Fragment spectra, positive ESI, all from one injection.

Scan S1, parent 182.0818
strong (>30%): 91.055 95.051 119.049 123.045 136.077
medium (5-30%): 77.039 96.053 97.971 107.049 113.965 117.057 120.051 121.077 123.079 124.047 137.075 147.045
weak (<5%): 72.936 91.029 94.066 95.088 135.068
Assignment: Putatively Tyrosine (C9H11NO3, [M+H]+): NC(Cc1ccc(O)cc1)C(=O)O. Eluted at 20 s.
Peak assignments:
  77.039 C6H5+ phenyl
  91.055 C7H7+ benzyl/tropylium
  94.066 C6H8N+ (loss of C3H4O3)
  107.049 C7H7O+ hydroxybenzyl
  119.049 C8H7O+ (loss of CH5NO2)
  136.077 C8H10NO+ tyrosine immonium
  147.045 C9H7O2+ (loss of H2O + NH3)

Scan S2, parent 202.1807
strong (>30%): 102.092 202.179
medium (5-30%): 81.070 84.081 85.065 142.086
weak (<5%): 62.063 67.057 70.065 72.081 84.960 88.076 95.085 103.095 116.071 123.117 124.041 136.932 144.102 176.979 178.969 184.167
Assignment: [M+H]+ of 4-Hydroxy-1-(2-hydroxyethyl)-2,2,6,6-tetramethylpiperidine (C11H23NO2); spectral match. CC1(C)CC(O)CC(C)(C)N1CCO. Eluted at 21 s.
Peak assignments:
  81.070 C6H9+
  84.081 C5H10N+ tetrahydropyridinium (piperidine type)
  85.065 C5H9O+
  88.076 C4H10NO+
  95.085 C7H11+
  102.092 C5H12NO+
  123.117 C9H15+ (loss of C2H9NO2)
  202.179 C11H24NO2+ (precursor)

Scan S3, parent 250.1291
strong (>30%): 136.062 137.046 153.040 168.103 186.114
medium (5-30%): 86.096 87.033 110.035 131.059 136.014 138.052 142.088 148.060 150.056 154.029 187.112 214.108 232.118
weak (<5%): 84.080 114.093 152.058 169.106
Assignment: C10H20NO6+; most likely C10H19NO6 as [M+H]+. No structure assigned. (p = 0.94). Eluted at 21 s.
Peak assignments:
  84.080 C5H10N+
  86.096 C5H12N+
  114.093 C6H12NO+
  137.046 C4H9O5+
  150.056 C8H8NO2+
  153.040 C4H9O6+ (loss of C6H11N)
  168.103 C9H14NO2+ (loss of CH6O4)
  186.114 C9H16NO3+ (loss of CH2O2 + H2O)
  214.108 C10H16NO4+ (loss of 2 H2O)
  232.118 C10H18NO5+ (loss of H2O)

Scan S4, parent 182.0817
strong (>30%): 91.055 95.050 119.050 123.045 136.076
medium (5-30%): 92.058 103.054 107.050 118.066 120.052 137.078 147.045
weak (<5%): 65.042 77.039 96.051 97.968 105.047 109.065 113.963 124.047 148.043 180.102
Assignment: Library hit: Tyrosine; C9H11NO3; [M+H]+; NC(Cc1ccc(O)cc1)C(=O)O. Eluted at 23 s.
Peak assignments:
  77.039 C6H5+ phenyl
  91.055 C7H7+ benzyl/tropylium
  95.050 C6H7O+ (piece *c1ccc(O)cc1)
  103.054 C8H7+ (loss of CH5NO3)
  107.050 C7H7O+ hydroxybenzyl
  109.065 C7H9O+ (piece *Cc1ccc(O)cc1)
  118.066 C8H8N+ (loss of CH2O2 + H2O)
  119.050 C8H7O+ (loss of CH5NO2)
  136.076 C8H10NO+ tyrosine immonium
  147.045 C9H7O2+ (loss of H2O + NH3)

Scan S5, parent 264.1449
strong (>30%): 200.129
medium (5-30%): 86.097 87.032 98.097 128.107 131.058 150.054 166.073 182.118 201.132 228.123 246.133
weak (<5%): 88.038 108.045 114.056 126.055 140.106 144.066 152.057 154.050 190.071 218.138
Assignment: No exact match. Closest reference: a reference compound, CC(C)(C)C(N)C(=O)OCC(=O)C(O)C(O)C(O)CO ([M+H]+ 294.1547), shifted by -30.0106 (-CH2O). Likely C11H21NO6, observed as [M+H]+. The scaffold is a hypothesis. Eluted at 25 s.
Peak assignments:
  86.097 C5H12N+
  98.097 C6H12N+
  126.055 C6H8NO2+
  128.107 C7H14NO+
  182.118 C10H16NO2+ (loss of CH6O4)
  200.129 C10H18NO3+ (loss of CH2O2 + H2O)
  218.138 C10H20NO4+ (loss of CH2O2)
  228.123 C11H18NO4+ (loss of 2 H2O)

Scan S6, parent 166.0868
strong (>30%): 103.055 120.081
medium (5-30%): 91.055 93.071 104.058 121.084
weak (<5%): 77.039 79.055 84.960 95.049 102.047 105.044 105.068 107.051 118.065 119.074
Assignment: Neutral formula C9H11NO2 ([M+H]+); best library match Phenylalanine, SMILES NC(Cc1ccccc1)C(=O)O. Eluted at 32 s.
Peak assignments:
  79.055 C6H7+ (piece *c1ccccc1)
  91.055 C7H7+ benzyl/tropylium
  93.071 C7H9+ (piece *Cc1ccccc1)
  95.049 C6H7O+ (loss of C3H5NO)
  103.055 C8H7+ (loss of CH5NO2)
  118.065 C8H8N+ (loss of CH4O2)
  120.081 C8H10N+ phenylalanine immonium

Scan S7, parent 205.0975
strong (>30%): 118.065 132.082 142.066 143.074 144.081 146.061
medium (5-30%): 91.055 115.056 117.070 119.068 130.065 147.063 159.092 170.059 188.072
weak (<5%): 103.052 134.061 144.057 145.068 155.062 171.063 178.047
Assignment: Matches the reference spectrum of Tryptophan. Formula C11H12N2O2, ion [M+H]+, structure NC(Cc1c[nH]c2ccccc12)C(=O)O. A positional isomer or stereoisomer could give the same spectrum. Eluted at 63 s.
Peak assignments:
  91.055 C7H7+
  117.070 C9H9+ (loss of C2H4N2O2)
  118.065 C8H8N+ (piece *c1c[nH]c2ccccc12)
  130.065 C9H8N+ indolylmethyl (quinolinium)
  132.082 C9H10N+ (piece *Cc1c[nH]c2ccccc12)
  142.066 C10H8N+ (loss of CH5NO2)
  143.074 C10H9N+•
  144.081 C10H10N+ (loss of CH3NO2)
  146.061 C9H8NO+ (loss of C2H5NO)
  159.092 C10H11N2+ tryptophan immonium
  188.072 C11H10NO2+ (loss of NH3)

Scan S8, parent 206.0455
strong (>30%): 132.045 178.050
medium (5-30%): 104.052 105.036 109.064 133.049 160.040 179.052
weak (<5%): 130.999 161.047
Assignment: Neutral formula C10H7NO4 ([M+H]+); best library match xanthurenic acid, SMILES O=C(O)c1cc(O)c2cccc(O)c2n1. Eluted at 83 s.
Peak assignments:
  132.045 C8H6NO+ (loss of C2H2O3)
  160.040 C9H6NO2+ (loss of CH2O2)
  178.050 C9H8NO3+ (loss of CO)

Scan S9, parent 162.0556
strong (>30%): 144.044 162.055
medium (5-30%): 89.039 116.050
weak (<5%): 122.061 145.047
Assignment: C9H8NO2+; most likely C9H7NO2 as [M+H]+. No structure assigned. (p = 1.00). Eluted at 83 s.
Chance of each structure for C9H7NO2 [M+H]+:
  2,4-Quinolinediol, Oc1cc(O)c2ccccc2n1 (0.22)
  2,8-Quinolinediol, O=c1ccc2cccc(O)c2[nH]1 (0.06)
  quinoline-2,6-diol, Oc1ccc2nc(O)ccc2c1 (0.04)
  7-hydroxy-1H-quinolin-2-one, O=c1ccc2ccc(O)cc2[nH]1 (0.04)
  none of these (0.64)
Peak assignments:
  89.039 C7H5+ (loss of C2H3NO2)
  116.050 C8H6N+ (loss of CH2O2)
  144.044 C9H6NO+ (loss of H2O)
  162.055 C9H8NO2+ (precursor)

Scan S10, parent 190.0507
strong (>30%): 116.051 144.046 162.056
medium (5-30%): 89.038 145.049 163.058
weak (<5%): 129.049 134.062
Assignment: C10H7NO3, seen as [M+H]+. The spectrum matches Kynurenic acid, O=C(O)c1cc(=O)c2ccccc2[nH]1 (MSI level 2). The isomer 1-oxo-1,2-dihydroisoquinoline-3-carboxylic acid (O=C(O)c1cc2ccccc2c(=O)[nH]1) fits about as well. Eluted at 101 s.
Peak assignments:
  89.038 C7H5+
  116.051 C8H6N+ (loss of C2H2O3)
  144.046 C9H6NO+ (loss of CH2O2)
  162.056 C9H8NO2+ (loss of CO)

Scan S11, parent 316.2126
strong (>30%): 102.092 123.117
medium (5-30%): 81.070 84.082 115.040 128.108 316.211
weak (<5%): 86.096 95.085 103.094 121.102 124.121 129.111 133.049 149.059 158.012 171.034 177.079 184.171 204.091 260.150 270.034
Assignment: C16H30NO5+; most likely C16H29NO5 as [M+H]+. No structure assigned. (p = 0.90). Eluted at 156 s.
Chance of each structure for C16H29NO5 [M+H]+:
  COC(=O)CCC(=O)OCCN1C(C)(C)CC(O)CC1(C)C (0.11)
  CC1(C)CC(OC(=O)CCCC(=O)O)CC(C)(C)N1CCO (in silico) (0.03)
  COC(=O)CCC(=O)OC1CC(C)(C)N(CCO)C(C)(C)C1 (in silico) (0.03)
  none of these (0.83)
Peak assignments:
  81.070 C6H9+
  95.085 C7H11+
  102.092 C5H12NO+
  115.040 C5H7O3+
  123.117 C9H15+
  128.108 C7H14NO+
  316.211 C16H30NO5+ (precursor)

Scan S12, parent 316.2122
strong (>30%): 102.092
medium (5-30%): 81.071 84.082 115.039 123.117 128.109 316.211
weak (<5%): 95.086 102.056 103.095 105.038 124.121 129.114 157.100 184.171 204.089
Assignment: C16H30NO5+; most likely C16H29NO5 as [M+H]+. No structure assigned. (p = 0.91). Eluted at 158 s.
Chance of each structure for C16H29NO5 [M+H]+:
  COC(=O)CCC(=O)OCCN1C(C)(C)CC(O)CC1(C)C (0.11)
  CC1(C)CC(OC(=O)CCCC(=O)O)CC(C)(C)N1CCO (in silico) (0.03)
  COC(=O)CCC(=O)OC1CC(C)(C)N(CCO)C(C)(C)C1 (in silico) (0.03)
  none of these (0.83)
Peak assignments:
  81.071 C6H9+
  84.082 C5H10N+
  102.092 C5H12NO+
  115.039 C5H7O3+
  123.117 C9H15+
  316.211 C16H30NO5+ (precursor)

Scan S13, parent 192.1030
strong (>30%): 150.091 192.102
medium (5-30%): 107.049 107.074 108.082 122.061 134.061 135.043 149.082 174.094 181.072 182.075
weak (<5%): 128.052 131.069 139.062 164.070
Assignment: Composition C11H14NO2+; not identified further. Likely class: Pyridines and derivatives. (p = 1.00). Eluted at 159 s.
Peak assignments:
  107.049 C7H7O+ (loss of C4H7NO)
  107.074 C7H9N+•
  108.082 C7H10N+ (loss of C4H4O2)
  122.061 C7H8NO+ (loss of C4H6O)
  134.061 C8H8NO+ (loss of C3H6O)
  150.091 C9H12NO+ (loss of C2H2O)
  192.102 C11H14NO2+ (precursor)

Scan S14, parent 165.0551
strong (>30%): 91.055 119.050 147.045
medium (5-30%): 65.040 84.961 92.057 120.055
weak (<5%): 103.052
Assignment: Composition C9H9O3+; not identified further. (p = 1.00). Eluted at 180 s.
Peak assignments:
  65.040 C5H5+
  91.055 C7H7+ (loss of C2H2O3)
  119.050 C8H7O+ (loss of CH2O2)
  147.045 C9H7O2+ (loss of H2O)

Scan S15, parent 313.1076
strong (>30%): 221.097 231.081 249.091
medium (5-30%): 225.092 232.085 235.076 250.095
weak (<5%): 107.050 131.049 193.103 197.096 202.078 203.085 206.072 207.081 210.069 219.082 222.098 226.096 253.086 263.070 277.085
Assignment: C18H17O5+; most likely C18H16O5 as [M+H]+. No structure assigned. (p = 0.97). Eluted at 219 s.
Peak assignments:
  203.085 C16H11+
  207.081 C15H11O+
  219.082 C16H11O+ (loss of C2H6O4)
  221.097 C16H13O+ (loss of C2H4O4)
  225.092 C15H13O2+ (loss of C3H4O3)
  231.081 C17H11O+ (loss of CH6O4)
  235.076 C16H11O2+ (loss of C2H6O3)
  249.091 C17H13O2+ (loss of CH2O2 + H2O)
  253.086 C16H13O3+ (loss of C2H4O2)
  263.070 C17H11O3+ (loss of CH6O2)

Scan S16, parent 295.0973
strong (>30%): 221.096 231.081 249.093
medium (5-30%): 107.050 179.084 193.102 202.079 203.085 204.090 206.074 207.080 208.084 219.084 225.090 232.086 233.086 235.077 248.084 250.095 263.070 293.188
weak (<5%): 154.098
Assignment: Composition C18H15O4+; not identified further. (p = 1.00). Eluted at 219 s.
Peak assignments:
  107.050 C7H7O+
  193.102 C15H13+
  203.085 C16H11+ (loss of C2H4O4)
  207.080 C15H11O+ (loss of C3H4O3)
  221.096 C16H13O+ (loss of C2H2O3)
  231.081 C17H11O+ (loss of CH2O2 + H2O)
  235.077 C16H11O2+ (loss of C2H4O2)
  248.084 C17H12O2+•
  249.093 C17H13O2+ (loss of CH2O2)
  263.070 C17H11O3+ (loss of CH4O)

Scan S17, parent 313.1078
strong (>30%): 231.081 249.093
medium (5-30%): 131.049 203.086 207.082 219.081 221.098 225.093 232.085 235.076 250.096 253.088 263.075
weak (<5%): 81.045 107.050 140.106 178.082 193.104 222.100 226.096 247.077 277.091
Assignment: C18H17O5+; most likely C18H16O5 as [M+H]+. No structure assigned. (p = 0.96). Eluted at 221 s.
Peak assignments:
  131.049 C9H7O+
  203.086 C16H11+
  207.082 C15H11O+
  219.081 C16H11O+ (loss of C2H6O4)
  221.098 C16H13O+ (loss of C2H4O4)
  225.093 C15H13O2+ (loss of C3H4O3)
  231.081 C17H11O+ (loss of CH6O4)
  235.076 C16H11O2+ (loss of C2H6O3)
  249.093 C17H13O2+ (loss of CH2O2 + H2O)
  253.088 C16H13O3+ (loss of C2H4O2)

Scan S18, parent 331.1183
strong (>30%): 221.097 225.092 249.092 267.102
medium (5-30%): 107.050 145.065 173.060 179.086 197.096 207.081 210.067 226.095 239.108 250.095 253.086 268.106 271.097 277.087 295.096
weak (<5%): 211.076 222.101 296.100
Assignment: C18H19O6+; most likely C18H18O6 as [M+H]+. No structure assigned. (p = 1.00). Eluted at 224 s.
Peak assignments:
  107.050 C7H7O+
  145.065 C10H9O+
  173.060 C11H9O2+
  179.086 C14H11+
  197.096 C14H13O+
  207.081 C15H11O+
  221.097 C16H13O+
  225.092 C15H13O2+
  239.108 C16H15O2+ (loss of C2H4O4)
  249.092 C17H13O2+ (loss of CH6O4)
  253.086 C16H13O3+ (loss of C2H6O3)
  267.102 C17H15O3+ (loss of CH2O2 + H2O)
  271.097 C16H15O4+ (loss of C2H4O2)
  277.087 C18H13O3+ (loss of 3 H2O)
  295.096 C18H15O4+ (loss of 2 H2O)

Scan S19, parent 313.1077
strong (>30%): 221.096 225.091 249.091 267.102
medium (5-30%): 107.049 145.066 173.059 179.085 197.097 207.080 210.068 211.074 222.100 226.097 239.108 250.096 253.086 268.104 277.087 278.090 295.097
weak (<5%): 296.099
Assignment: C18H17O5+; most likely C18H16O5 as [M+H]+. No structure assigned. (p = 0.90). Eluted at 225 s.
Peak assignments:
  107.049 C7H7O+
  145.066 C10H9O+
  173.059 C11H9O2+
  179.085 C14H11+
  197.097 C14H13O+
  207.080 C15H11O+
  210.068 C14H10O2+•
  221.096 C16H13O+ (loss of C2H4O4)
  225.091 C15H13O2+ (loss of C3H4O3)
  239.108 C16H15O2+ (loss of C2H2O3)
  249.091 C17H13O2+ (loss of CH2O2 + H2O)
  253.086 C16H13O3+ (loss of C2H4O2)
  267.102 C17H15O3+ (loss of CH2O2)
  277.087 C18H13O3+ (loss of 2 H2O)
  295.097 C18H15O4+ (loss of H2O)

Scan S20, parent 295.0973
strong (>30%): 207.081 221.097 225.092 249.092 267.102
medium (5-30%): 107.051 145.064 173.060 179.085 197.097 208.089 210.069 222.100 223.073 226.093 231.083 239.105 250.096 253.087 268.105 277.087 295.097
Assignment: Composition C18H15O4+; not identified further. (p = 1.00). Eluted at 225 s.
Peak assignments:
  145.064 C10H9O+
  173.060 C11H9O2+
  179.085 C14H11+
  197.097 C14H13O+ (loss of C4H2O3)
  207.081 C15H11O+ (loss of C3H4O3)
  210.069 C14H10O2+•
  221.097 C16H13O+ (loss of C2H2O3)
  225.092 C15H13O2+ (loss of C3H2O2)
  231.083 C17H11O+ (loss of CH2O2 + H2O)
  249.092 C17H13O2+ (loss of CH2O2)
  253.087 C16H13O3+ (loss of C2H2O)
  267.102 C17H15O3+ (loss of CO)
  277.087 C18H13O3+ (loss of H2O)
  295.097 C18H15O4+ (precursor)

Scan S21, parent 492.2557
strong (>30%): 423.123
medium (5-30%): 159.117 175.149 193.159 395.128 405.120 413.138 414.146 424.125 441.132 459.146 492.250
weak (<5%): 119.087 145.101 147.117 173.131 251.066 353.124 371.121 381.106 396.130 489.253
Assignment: Unassigned. Eluted at 233 s.

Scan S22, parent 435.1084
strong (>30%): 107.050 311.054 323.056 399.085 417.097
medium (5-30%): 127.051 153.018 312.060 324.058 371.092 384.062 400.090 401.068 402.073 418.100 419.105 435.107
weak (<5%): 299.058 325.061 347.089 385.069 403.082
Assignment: C24H19O8+; most likely C24H18O8 as [M+H]+. No structure assigned. (p = 0.93). Eluted at 245 s.
Peak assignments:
  107.050 C7H7O+
  153.018 C7H5O4+
  311.054 C17H11O6+
  323.056 C18H11O6+
  371.092 C23H15O5+ (loss of CH2O2 + H2O)
  399.085 C24H15O6+ (loss of 2 H2O)
  401.068 C23H13O7+ (loss of CH6O)
  402.073 C23H14O7+•
  403.082 C23H15O7+ (loss of CH4O)
  417.097 C24H17O7+ (loss of H2O)
  435.107 C24H19O8+ (precursor)

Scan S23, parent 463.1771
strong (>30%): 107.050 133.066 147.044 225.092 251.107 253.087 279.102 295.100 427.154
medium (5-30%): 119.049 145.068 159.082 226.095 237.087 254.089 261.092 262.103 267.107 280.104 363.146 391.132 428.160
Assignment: Composition C27H27O7+; not identified further. (p = 0.95). Eluted at 269 s.
Peak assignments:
  107.050 C7H7O+
  119.049 C8H7O+
  133.066 C9H9O+
  147.044 C9H7O2+
  159.082 C11H11O+
  225.092 C15H13O2+
  251.107 C17H15O2+
  253.087 C16H13O3+
  261.092 C18H13O2+
  279.102 C18H15O3+
  363.146 C19H23O7+
  391.132 C27H19O3+ (loss of H8O4)
  427.154 C27H23O5+ (loss of 2 H2O)

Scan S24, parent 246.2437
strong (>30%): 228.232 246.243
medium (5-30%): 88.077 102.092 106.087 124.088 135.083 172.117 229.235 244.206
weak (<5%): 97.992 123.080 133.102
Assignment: Composition C14H32NO2+; not identified further. (p = 1.00). Eluted at 274 s.
Peak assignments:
  228.232 C14H30NO+ (loss of H2O)
  246.243 C14H32NO2+ (precursor)

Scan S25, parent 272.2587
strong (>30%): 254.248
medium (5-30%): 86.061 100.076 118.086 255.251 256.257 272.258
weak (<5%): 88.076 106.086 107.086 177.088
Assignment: C16H34NO2+; most likely C16H33NO2 as [M+H]+. No structure assigned. (p = 0.80). Eluted at 320 s.
Chance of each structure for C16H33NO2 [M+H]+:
  CCCCCCCCCCCCN1CCOC(O)C1 (in silico) (0.11)
  none of these (0.89)
Peak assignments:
  86.061 C4H8NO+
  88.076 C4H10NO+
  100.076 C5H10NO+
  118.086 C5H12NO2+
  254.248 C16H32NO+ (loss of H2O)
  272.258 C16H34NO2+ (precursor)

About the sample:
Sample origin: Rhinoceros unicornis
Mass spectrometer: maXis
Study design: Fecal extracts from rhinoceros were analysed by LC-MS/MS before and after fecal microbiota transplant (FMT).
Extract: methanol
Method: maXis C18 UHPLC positive
Material: feces
Study: SD Zoo - Rhino FMT - Maxis
Repository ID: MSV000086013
